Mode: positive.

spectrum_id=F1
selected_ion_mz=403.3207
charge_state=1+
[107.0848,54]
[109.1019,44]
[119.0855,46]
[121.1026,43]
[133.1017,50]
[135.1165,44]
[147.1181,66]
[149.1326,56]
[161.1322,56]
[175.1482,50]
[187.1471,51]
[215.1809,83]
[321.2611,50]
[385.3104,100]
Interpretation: Composition C26H43O3+; not identified further. Estimated probability 1.00. It comes off at 7.2 min.

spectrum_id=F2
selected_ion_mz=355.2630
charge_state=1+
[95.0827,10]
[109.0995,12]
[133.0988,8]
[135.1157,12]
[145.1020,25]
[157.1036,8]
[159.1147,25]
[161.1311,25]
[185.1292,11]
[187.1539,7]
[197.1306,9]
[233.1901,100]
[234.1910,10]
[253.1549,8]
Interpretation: Composition C24H35O2+; not identified further. Possibly formed in the source. Estimated probability 0.93. It comes off at 4.8 min.

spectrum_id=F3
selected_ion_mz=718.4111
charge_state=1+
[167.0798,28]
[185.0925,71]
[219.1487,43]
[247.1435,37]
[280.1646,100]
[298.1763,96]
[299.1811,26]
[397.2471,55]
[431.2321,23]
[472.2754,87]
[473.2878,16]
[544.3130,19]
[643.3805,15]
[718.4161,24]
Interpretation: Main product ions: 472.2754 C21H38N5O7+, 397.2471 C24H33N2O3+, 280.1646 C14H22N3O3+, 185.0925 C8H13N2O3+. C35H56N7O9+; most likely C35H55N7O9 as [M+H]+. No structure assigned. Class: Polypeptides. Estimated probability 0.92. It comes off at 3.6 min.
Chance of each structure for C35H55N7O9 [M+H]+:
  CC(C)CC(NC(=O)C(CO)NC(=O)C1CCCN1C(=O)C(Cc1ccccc1)NC(=O)C(N)C(C)C)C(=O)NC(C(=O)NCC(=O)O)C(C)C (in silico) 0.14
  something else 0.86

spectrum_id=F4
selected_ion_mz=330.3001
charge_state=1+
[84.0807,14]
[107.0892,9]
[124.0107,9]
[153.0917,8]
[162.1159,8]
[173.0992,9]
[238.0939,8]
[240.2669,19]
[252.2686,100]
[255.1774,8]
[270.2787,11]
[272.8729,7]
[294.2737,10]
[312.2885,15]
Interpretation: Composition C19H40NO3+; not identified further. Estimated probability 0.99. It comes off at 6.7 min.

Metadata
Organism: Mus musculus
Instrument: impact
Method: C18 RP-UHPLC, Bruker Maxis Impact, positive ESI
Extract: methanol-water (1:1)
Material: caecum tissue
Health: healthy
Dataset: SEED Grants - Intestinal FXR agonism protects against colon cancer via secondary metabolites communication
